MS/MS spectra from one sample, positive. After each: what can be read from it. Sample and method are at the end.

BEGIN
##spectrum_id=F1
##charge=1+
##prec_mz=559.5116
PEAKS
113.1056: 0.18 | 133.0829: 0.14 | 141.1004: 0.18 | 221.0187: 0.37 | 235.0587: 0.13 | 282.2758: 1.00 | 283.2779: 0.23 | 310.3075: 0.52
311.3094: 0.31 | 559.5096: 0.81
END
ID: Ion C34H68N2NaO2+, likely [M+Na]+ of C34H68N2O2; structure open. Another ion of the same compound would help confirm this. (p = 0.92). Retention time: 0.2 min. CE 42.3.
Peak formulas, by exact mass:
113.1056 = C6H13N2+
141.1004 = C7H13N2O+
282.2758 = C18H36NO+
310.3075 = C20H40NO+
559.5096 = C34H68N2NaO2+ (precursor)

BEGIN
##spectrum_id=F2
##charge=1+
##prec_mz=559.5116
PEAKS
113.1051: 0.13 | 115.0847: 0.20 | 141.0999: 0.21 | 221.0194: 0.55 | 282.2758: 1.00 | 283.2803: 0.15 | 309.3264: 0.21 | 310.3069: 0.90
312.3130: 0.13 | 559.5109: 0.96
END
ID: Ion C34H68N2NaO2+, likely [M+Na]+ of C34H68N2O2; structure open. Another ion of the same compound would help confirm this. (p = 0.92). Retention time: 0.3 min. CE 42.3.
Peak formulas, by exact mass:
115.0847 = C5H11N2O+
282.2758 = C18H36NO+
310.3069 = C20H40NO+
559.5109 = C34H68N2NaO2+ (precursor)

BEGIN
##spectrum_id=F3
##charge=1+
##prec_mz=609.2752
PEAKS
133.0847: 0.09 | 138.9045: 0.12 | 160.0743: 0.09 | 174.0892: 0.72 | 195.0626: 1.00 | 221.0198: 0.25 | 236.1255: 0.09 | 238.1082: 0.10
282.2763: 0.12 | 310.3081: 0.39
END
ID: [M+H]+ of C33H40N2O9: Reserpine, COC(=O)C1C2CC3c4[nH]c5cc(OC)ccc5c4CCN3CC2CC(OC(=O)c2cc(OC)c(OC)c(OC)c2)C1OC, or an isomer much like it. (p = 0.94). Retention time: 0.8 min. CE 46.
Chance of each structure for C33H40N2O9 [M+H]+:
36% Reserpine, COC(=O)C1C2CC3c4[nH]c5cc(OC)ccc5c4CCN3CC2CC(OC(=O)c2cc(OC)c(OC)c(OC)c2)C1OC
12% Methoserpidine, COC(=O)C1C2CC3c4[nH]c5ccc(OC)cc5c4CCN3CC2CC(OC(=O)c2cc(OC)c(OC)c(OC)c2)C1OC
52% something else
Peak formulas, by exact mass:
160.0743 = C10H10NO+
174.0892 = C11H12NO+
195.0626 = C10H11O4+
236.1255 = C13H18NO3+

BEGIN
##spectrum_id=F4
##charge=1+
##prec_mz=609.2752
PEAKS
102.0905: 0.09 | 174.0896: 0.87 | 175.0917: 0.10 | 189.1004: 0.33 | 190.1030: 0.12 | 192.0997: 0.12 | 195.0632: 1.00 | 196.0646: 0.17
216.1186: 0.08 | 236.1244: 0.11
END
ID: Level 3: C33H40N2O9 | [M+H]+ | Reserpine or isomer | N12CCc3c([nH]c4cc(OC)ccc34)C1CC1C(CC(OC(=O)c3cc(OC)c(OC)c(OC)c3)C(OC)C1C(=O)OC)C2. Retention time: 1.2 min. CE 46.
Peak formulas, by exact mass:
174.0896 = C11H12NO+
192.0997 = C11H14NO2+
195.0632 = C10H11O4+

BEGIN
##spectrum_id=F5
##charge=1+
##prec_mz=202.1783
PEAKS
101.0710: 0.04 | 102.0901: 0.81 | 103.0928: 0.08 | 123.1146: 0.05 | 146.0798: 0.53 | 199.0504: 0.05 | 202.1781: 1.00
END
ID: The ion is C11H24NO2+. (p = 1.00). Retention time: 1.9 min. CE 14.
Chance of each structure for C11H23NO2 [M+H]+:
36% 4-Hydroxy-1-(2-hydroxyethyl)-2,2,6,6-tetramethylpiperidine, CC1(C)CC(O)CC(C)(C)N1CCO
64% something else
Peak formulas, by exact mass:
102.0901 = C5H12NO+
202.1781 = C11H24NO2+ (precursor)

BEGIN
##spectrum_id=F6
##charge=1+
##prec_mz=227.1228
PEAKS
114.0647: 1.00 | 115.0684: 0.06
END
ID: The ion is C8H15N6O2+. (p = 0.97). Retention time: 3.1 min. CE 16.
Peak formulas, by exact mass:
114.0647 = C4H8N3O+

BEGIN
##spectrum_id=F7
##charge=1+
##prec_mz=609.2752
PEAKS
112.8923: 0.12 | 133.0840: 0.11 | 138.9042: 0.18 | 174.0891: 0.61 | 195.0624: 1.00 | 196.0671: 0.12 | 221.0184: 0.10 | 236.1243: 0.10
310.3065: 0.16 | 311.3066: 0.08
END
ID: Formula C33H40N2O9, ion [M+H]+. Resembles Reserpine (COC(=O)C1C2CC3c4[nH]c5cc(OC)ccc5c4CCN3CC2CC(OC(=O)c2cc(OC)c(OC)c(OC)c2)C1OC) but not peak for peak; possibly an isomer. Retention time: 3.7 min. CE 46.
Peak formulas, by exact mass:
174.0891 = C11H12NO+
195.0624 = C10H11O4+

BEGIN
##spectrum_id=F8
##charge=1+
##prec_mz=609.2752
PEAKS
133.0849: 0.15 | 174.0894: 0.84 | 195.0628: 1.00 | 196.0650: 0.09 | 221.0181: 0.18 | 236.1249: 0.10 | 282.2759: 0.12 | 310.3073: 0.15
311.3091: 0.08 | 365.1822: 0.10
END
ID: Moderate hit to Reserpine, COC(=O)C1C2CC3c4[nH]c5cc(OC)ccc5c4CCN3CC2CC(OC(=O)c2cc(OC)c(OC)c(OC)c2)C1OC; C33H40N2O9 as [M+H]+. The formula is firmer than the structure. Retention time: 3.8 min. CE 46.
Peak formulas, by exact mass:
174.0894 = C11H12NO+
195.0628 = C10H11O4+
236.1249 = C13H18NO3+
365.1822 = C22H25N2O3+

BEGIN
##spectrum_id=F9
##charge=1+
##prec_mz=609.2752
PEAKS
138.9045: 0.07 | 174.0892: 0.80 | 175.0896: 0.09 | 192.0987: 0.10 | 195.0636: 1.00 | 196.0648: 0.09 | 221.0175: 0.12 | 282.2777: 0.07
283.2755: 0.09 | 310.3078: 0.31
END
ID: Tentative: Reserpine (C33H40N2O9, [M+H]+), COC(=O)C1C2CC3c4[nH]c5cc(OC)ccc5c4CCN3CC2CC(OC(=O)c2cc(OC)c(OC)c(OC)c2)C1OC, or a close isomer. Retention time: 4.0 min. CE 46.
Peak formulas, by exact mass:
174.0892 = C11H12NO+
195.0636 = C10H11O4+

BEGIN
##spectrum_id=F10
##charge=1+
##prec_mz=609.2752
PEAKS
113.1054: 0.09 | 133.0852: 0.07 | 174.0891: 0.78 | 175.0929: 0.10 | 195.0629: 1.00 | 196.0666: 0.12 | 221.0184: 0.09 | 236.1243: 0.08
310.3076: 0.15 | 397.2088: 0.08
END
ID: C33H40N2O9, [M+H]+: Reserpine or an isomer (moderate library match). COC(=O)C1C2CC3c4[nH]c5cc(OC)ccc5c4CCN3CC2CC(OC(=O)c2cc(OC)c(OC)c(OC)c2)C1OC. Retention time: 4.2 min. CE 46.
Peak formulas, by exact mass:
174.0891 = C11H12NO+
195.0629 = C10H11O4+
397.2088 = C23H29N2O4+

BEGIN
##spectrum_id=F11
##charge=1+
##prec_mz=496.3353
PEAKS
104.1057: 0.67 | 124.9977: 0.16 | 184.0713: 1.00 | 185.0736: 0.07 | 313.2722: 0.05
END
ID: Level 3: C24H50NO7P | [M+H]+ | LPC 16:0 or isomer. Branching and the place of the chain on the backbone are not determined. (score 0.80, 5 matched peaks). Retention time: 4.5 min. CE 37.
Peak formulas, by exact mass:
104.1057 = C5H14NO+
184.0713 = C5H15NO4P+
313.2722 = C19H37O3+

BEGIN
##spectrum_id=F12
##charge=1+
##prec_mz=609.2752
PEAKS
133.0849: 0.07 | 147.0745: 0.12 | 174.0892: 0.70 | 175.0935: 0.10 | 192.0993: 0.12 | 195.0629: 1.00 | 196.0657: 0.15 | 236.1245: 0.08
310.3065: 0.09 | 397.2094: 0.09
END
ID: Level 3: C33H40N2O9 | [M+H]+ | Reserpine or isomer | COC(=O)C1C2CC3c4[nH]c5cc(OC)ccc5c4CCN3CC2CC(OC(=O)c2cc(OC)c(OC)c(OC)c2)C1OC. Retention time: 4.5 min. CE 46.
Peak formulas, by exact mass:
174.0892 = C11H12NO+
192.0993 = C11H14NO2+
195.0629 = C10H11O4+
397.2094 = C23H29N2O4+

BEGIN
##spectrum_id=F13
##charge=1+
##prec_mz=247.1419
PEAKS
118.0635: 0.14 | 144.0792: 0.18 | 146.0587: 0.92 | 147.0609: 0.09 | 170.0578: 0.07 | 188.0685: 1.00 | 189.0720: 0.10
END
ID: The ion is C14H19N2O2+. Likely class: Carboxylic acids and derivatives. (p = 1.00). Retention time: 4.8 min. CE 17.
Peak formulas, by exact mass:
118.0635 = C8H8N+
144.0792 = C10H10N+
146.0587 = C9H8NO+
170.0578 = C11H8NO+ (loss of C3H11NO)
188.0685 = C11H10NO2+ (loss of C3H9N)

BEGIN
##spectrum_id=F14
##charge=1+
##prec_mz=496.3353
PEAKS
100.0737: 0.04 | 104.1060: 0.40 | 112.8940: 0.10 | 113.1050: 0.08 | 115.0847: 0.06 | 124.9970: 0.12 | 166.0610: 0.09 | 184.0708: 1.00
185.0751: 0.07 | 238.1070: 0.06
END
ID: Fragments are those of a lysophosphatidylcholine. Mass fits LPC 16:0, C24H50NO7P, as [M+H]+. Retention time: 4.8 min. CE 37.
Peak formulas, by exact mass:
104.1060 = C5H14NO+
166.0610 = C5H13NO3P+
184.0708 = C5H15NO4P+

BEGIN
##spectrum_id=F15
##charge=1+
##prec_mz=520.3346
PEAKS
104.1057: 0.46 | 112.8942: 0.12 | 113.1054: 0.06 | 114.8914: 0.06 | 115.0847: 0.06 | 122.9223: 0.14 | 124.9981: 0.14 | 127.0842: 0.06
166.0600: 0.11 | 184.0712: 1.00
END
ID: [M+H]+ of LPC 18:2, C26H50NO7P (rule-based lipid annotation). Retention time: 4.8 min. CE 39.
Peak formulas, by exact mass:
104.1057 = C5H14NO+
124.9981 = C2H6O4P+
184.0712 = C5H15NO4P+

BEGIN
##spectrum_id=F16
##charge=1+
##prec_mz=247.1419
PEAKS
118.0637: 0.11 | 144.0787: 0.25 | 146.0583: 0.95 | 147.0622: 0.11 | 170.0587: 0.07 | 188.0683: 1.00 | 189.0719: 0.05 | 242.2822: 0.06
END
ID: The ion is C14H19N2O2+. (p = 1.00). Retention time: 5.0 min. CE 17.
Peak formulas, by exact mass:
118.0637 = C8H8N+
144.0787 = C10H10N+
146.0583 = C9H8NO+
170.0587 = C11H8NO+ (loss of C3H11NO)
188.0683 = C11H10NO2+ (loss of C3H9N)

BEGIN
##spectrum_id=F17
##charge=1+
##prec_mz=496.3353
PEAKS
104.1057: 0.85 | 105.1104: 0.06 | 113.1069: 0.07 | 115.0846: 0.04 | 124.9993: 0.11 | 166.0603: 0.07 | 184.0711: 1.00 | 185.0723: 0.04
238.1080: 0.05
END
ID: [M+H]+ of LPC 16:0, C24H50NO7P (rule-based lipid annotation). Retention time: 5.0 min. CE 37.
Peak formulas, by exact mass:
104.1057 = C5H14NO+
124.9993 = C2H6O4P+
184.0711 = C5H15NO4P+

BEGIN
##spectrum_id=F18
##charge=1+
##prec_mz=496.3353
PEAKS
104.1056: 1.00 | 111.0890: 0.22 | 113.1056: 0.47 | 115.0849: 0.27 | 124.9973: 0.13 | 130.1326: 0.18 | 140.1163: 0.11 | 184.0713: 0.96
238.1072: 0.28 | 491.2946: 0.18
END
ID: LPC 16:0, C24H50NO7P, [M+H]+; lysophosphatidylcholine by its class-specific fragments. Retention time: 5.1 min. CE 37.
Peak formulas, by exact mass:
104.1056 = C5H14NO+
184.0713 = C5H15NO4P+

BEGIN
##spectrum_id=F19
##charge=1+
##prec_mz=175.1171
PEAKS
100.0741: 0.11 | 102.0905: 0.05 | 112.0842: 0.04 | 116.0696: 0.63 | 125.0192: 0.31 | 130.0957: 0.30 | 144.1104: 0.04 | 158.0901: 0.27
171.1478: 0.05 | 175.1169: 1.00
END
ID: Ion C6H15N4O2+, likely [M+H]+ of C6H14N4O2; structure open. (p = 0.94). Retention time: 7.0 min. CE 12.
Chance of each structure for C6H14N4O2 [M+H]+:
20% Arginine, NC(N)=NCCCC(N)C(=O)O
80% something else
Peak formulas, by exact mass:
100.0741 = C5H10NO+ (loss of CH5N3O)
102.0905 = C5H12NO+ (loss of CH3N3O)
116.0696 = C5H10NO2+ (loss of CH5N3)
130.0957 = C5H12N3O+ (loss of CH3NO)
158.0901 = C6H12N3O2+ (loss of NH3)
175.1169 = C6H15N4O2+ (precursor)

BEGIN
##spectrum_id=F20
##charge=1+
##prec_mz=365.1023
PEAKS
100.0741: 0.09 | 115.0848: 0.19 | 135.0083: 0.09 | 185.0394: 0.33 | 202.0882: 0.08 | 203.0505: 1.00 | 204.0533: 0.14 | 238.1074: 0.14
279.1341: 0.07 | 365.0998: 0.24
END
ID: The ion is C12H22NaO11+. (p = 0.98). Retention time: 7.1 min. CE 27.
Peak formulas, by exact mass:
203.0505 = C6H12NaO6+
365.0998 = C12H22NaO11+ (precursor)

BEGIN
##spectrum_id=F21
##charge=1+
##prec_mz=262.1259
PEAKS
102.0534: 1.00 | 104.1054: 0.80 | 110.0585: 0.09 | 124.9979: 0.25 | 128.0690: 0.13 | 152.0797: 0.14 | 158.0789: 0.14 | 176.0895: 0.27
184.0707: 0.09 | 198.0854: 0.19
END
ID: Tentative composition C11H20NO6+. (p = 0.83). Retention time: 7.3 min. CE 19.
Peak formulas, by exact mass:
102.0534 = C4H8NO2+
104.1054 = C5H14NO+
110.0585 = C6H8NO+
128.0690 = C6H10NO2+
158.0789 = C7H12NO3+
176.0895 = C7H14NO4+ (loss of C4H6O2)

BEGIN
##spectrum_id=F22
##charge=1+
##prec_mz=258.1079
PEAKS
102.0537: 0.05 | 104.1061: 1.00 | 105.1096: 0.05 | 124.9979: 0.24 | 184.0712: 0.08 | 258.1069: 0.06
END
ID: The ion is C8H21NO6P+. Likely class: Glycerophospholipids. (p = 1.00). Retention time: 7.4 min. CE 18.
Peak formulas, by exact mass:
102.0537 = C4H8NO2+
104.1061 = C5H14NO+
124.9979 = C2H6O4P+
184.0712 = C5H15NO4P+ (loss of C3H6O2)
258.1069 = C8H21NO6P+ (precursor)

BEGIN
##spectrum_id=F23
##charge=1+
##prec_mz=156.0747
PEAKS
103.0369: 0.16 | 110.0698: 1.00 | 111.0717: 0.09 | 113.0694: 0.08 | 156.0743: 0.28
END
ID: The ion is C6H10N3O2+. (p = 0.98). Retention time: 7.6 min. CE 10.
Peak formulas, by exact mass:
110.0698 = C5H8N3+ (loss of CH2O2)
113.0694 = C5H9N2O+ (loss of HNCO)
156.0743 = C6H10N3O2+ (precursor)

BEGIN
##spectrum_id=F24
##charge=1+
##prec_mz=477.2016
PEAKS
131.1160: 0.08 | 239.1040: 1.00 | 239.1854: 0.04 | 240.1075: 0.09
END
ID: The ion is C16H37N4O8S2+. (p = 0.95). Retention time: 7.7 min. CE 36.
Peak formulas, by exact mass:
131.1160 = C6H15N2O+
239.1854 = C12H23N4O+

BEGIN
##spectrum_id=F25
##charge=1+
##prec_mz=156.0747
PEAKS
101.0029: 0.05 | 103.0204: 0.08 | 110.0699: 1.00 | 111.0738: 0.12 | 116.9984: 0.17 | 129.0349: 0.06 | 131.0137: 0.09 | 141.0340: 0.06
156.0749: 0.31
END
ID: C6H9N3O2, seen as [M+H]+; assigned to histidine, NC(Cc1c[nH]cn1)C(=O)O. (p = 0.91). Retention time: 8.1 min. CE 10.
Chance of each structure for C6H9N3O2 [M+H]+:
91% histidine, NC(Cc1c[nH]cn1)C(=O)O
9% something else
Peak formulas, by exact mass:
110.0699 = C5H8N3+ histidine immonium
156.0749 = C6H10N3O2+ (precursor)

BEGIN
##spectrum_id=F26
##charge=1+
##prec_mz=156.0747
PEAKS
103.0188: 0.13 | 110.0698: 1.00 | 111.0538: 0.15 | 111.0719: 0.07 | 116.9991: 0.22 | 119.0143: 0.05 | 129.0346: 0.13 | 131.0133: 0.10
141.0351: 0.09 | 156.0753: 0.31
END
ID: C6H9N3O2, seen as [M+H]+; assigned to histidine, NC(Cc1c[nH]cn1)C(=O)O. Likely class: Carboxylic acids and derivatives. (p = 0.91). Retention time: 8.4 min. CE 10.
Chance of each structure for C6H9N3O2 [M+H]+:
91% histidine, NC(Cc1c[nH]cn1)C(=O)O
9% something else
Peak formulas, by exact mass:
110.0698 = C5H8N3+ histidine immonium
111.0538 = C5H7N2O+ (loss of CH3NO)
156.0753 = C6H10N3O2+ (precursor)

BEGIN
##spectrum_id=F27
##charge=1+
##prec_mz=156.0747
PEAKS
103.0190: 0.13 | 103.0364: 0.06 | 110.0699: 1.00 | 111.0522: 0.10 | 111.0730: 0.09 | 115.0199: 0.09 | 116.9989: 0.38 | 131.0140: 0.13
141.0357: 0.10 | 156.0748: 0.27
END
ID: C6H9N3O2, seen as [M+H]+; assigned to histidine, NC(Cc1c[nH]cn1)C(=O)O. (p = 0.91). Retention time: 8.6 min. CE 10.
Chance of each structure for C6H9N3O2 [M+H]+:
91% histidine, NC(Cc1c[nH]cn1)C(=O)O
9% something else
Peak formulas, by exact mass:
110.0699 = C5H8N3+ histidine immonium
156.0748 = C6H10N3O2+ (precursor)

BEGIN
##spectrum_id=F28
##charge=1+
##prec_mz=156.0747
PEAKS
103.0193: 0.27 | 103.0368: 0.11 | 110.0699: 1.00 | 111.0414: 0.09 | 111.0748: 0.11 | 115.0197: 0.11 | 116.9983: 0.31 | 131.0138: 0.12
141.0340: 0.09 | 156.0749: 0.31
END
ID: C6H9N3O2, seen as [M+H]+; assigned to histidine, NC(Cc1c[nH]cn1)C(=O)O. (p = 0.91). Retention time: 8.8 min. CE 10.
Chance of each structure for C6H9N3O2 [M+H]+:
91% histidine, NC(Cc1c[nH]cn1)C(=O)O
9% something else
Peak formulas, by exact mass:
110.0699 = C5H8N3+ histidine immonium
156.0749 = C6H10N3O2+ (precursor)

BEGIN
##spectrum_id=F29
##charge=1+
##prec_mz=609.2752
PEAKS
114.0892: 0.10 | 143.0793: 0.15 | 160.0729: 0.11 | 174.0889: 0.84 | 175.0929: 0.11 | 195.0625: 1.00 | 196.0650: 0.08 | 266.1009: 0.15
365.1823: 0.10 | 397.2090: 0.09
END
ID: Formula C33H40N2O9, ion [M+H]+. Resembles Reserpine (COC(=O)C1C2CC3c4[nH]c5cc(OC)ccc5c4CCN3CC2CC(OC(=O)c2cc(OC)c(OC)c(OC)c2)C1OC) but not peak for peak; possibly an isomer. Retention time: 11.8 min. CE 46.
Peak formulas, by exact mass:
174.0889 = C11H12NO+
195.0625 = C10H11O4+
365.1823 = C22H25N2O3+
397.2090 = C23H29N2O4+

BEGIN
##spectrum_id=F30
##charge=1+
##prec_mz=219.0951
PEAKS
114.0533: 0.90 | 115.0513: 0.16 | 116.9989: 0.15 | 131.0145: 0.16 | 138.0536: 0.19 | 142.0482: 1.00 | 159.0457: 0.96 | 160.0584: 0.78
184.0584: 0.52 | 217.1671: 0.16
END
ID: Ion C8H15N2O5+, likely [M+H]+ of C8H14N2O5; structure open. (p = 0.97). Retention time: 13.8 min. CE 15.
Peak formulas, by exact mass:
114.0533 = C5H8NO2+
138.0536 = C7H8NO2+ (loss of CH7NO3)
142.0482 = C6H8NO3+ (loss of C2H7NO2)
160.0584 = C6H10NO4+ (loss of C2H5NO)
184.0584 = C8H10NO4+ (loss of H2O + NH3)

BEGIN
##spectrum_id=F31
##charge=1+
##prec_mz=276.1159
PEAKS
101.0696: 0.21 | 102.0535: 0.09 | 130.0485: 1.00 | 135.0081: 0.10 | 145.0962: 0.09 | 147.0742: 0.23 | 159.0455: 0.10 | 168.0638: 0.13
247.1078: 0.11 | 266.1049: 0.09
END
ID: The ion is C10H18N3O6+. Likely class: Carboxylic acids and derivatives. (p = 0.94). Retention time: 14.5 min. CE 20.
Peak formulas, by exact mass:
101.0696 = C4H9N2O+
102.0535 = C4H8NO2+
130.0485 = C5H8NO3+
145.0962 = C6H13N2O2+
168.0638 = C8H10NO3+

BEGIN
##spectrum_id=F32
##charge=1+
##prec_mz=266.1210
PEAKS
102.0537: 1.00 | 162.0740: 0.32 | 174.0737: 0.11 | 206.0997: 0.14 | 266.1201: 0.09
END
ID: Tentative composition C10H20NO7+. (p = 0.70). Retention time: 15.3 min. CE 19.
Peak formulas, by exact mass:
102.0537 = C4H8NO2+
162.0740 = C6H12NO4+
174.0737 = C7H12NO4+ (loss of C3H8O3)
206.0997 = C8H16NO5+ (loss of C2H4O2)
266.1201 = C10H20NO7+ (precursor)

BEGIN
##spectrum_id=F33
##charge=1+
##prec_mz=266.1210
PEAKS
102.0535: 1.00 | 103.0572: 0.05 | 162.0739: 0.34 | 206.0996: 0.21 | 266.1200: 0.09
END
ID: Tentative composition C10H20NO7+. (p = 0.70). Retention time: 15.5 min. CE 19.
Peak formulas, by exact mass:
102.0535 = C4H8NO2+
162.0739 = C6H12NO4+
206.0996 = C8H16NO5+ (loss of C2H4O2)
266.1200 = C10H20NO7+ (precursor)

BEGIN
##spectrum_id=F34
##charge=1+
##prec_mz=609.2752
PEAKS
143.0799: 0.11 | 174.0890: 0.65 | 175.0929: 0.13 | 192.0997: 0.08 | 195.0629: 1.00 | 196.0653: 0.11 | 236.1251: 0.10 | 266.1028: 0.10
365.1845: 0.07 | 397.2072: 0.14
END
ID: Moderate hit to Reserpine, COC(=O)C1C2CC3c4[nH]c5cc(OC)ccc5c4CCN3CC2CC(OC(=O)c2cc(OC)c(OC)c(OC)c2)C1OC; C33H40N2O9 as [M+H]+. The formula is firmer than the structure. Retention time: 16.3 min. CE 46.
Peak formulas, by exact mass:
174.0890 = C11H12NO+
192.0997 = C11H14NO2+
195.0629 = C10H11O4+
236.1251 = C13H18NO3+
365.1845 = C22H25N2O3+
397.2072 = C23H29N2O4+

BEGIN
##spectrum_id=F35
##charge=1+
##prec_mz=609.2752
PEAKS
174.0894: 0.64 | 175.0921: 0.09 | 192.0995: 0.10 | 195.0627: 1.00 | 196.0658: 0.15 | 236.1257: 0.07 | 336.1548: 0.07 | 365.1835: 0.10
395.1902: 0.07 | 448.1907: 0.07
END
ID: Level 3: C33H40N2O9 | [M+H]+ | Reserpine or isomer | COC(=O)C1C2CC3c4[nH]c5cc(OC)ccc5c4CCN3CC2CC(OC(=O)c2cc(OC)c(OC)c(OC)c2)C1OC. Retention time: 16.5 min. CE 46.
Peak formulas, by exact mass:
174.0894 = C11H12NO+
192.0995 = C11H14NO2+
195.0627 = C10H11O4+
236.1257 = C13H18NO3+
365.1835 = C22H25N2O3+
448.1907 = C23H30NO8+

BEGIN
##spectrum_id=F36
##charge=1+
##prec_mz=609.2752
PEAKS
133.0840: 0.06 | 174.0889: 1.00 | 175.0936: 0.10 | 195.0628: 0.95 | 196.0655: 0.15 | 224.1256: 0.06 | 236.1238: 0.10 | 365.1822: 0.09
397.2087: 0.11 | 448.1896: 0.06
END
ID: Formula C33H40N2O9, ion [M+H]+. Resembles Reserpine (c1cc2c3c([nH]c2cc1OC)C1CC2C(CC(OC(=O)c4cc(OC)c(OC)c(OC)c4)C(OC)C2C(=O)OC)CN1CC3) but not peak for peak; possibly an isomer. Retention time: 16.6 min. CE 46.
Peak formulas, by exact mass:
174.0889 = C11H12NO+
195.0628 = C10H11O4+
224.1256 = C12H18NO3+
365.1822 = C22H25N2O3+
397.2087 = C23H29N2O4+

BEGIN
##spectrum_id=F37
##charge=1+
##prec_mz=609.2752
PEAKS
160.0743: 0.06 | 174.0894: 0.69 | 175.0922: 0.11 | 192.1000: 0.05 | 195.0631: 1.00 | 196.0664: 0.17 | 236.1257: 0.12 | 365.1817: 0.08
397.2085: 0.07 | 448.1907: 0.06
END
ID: Level 3: C33H40N2O9 | [M+H]+ | Reserpine or isomer | COC(=O)C1C2CC3c4[nH]c5cc(OC)ccc5c4CCN3CC2CC(OC(=O)c2cc(OC)c(OC)c(OC)c2)C1OC. Retention time: 16.8 min. CE 46.
Peak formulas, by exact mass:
160.0743 = C10H10NO+
174.0894 = C11H12NO+
192.1000 = C11H14NO2+
195.0631 = C10H11O4+
236.1257 = C13H18NO3+
365.1817 = C22H25N2O3+
397.2085 = C23H29N2O4+
448.1907 = C23H30NO8+

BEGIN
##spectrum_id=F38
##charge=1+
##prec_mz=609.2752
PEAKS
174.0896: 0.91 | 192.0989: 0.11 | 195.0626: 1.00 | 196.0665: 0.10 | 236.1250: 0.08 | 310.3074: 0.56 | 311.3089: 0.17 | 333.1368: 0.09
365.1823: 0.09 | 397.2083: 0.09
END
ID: Tentative: Reserpine (C33H40N2O9, [M+H]+), COC(=O)C1C2CC3c4[nH]c5cc(OC)ccc5c4CCN3CC2CC(OC(=O)c2cc(OC)c(OC)c(OC)c2)C1OC, or a close isomer. Retention time: 17.1 min. CE 46.
Peak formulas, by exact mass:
174.0896 = C11H12NO+
195.0626 = C10H11O4+
236.1250 = C13H18NO3+
365.1823 = C22H25N2O3+
397.2083 = C23H29N2O4+

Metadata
Source: Homo sapiens
Instrument: Agilent 6550 QTOF
Material: follicular fluid
Method: HILIC positive mode
Run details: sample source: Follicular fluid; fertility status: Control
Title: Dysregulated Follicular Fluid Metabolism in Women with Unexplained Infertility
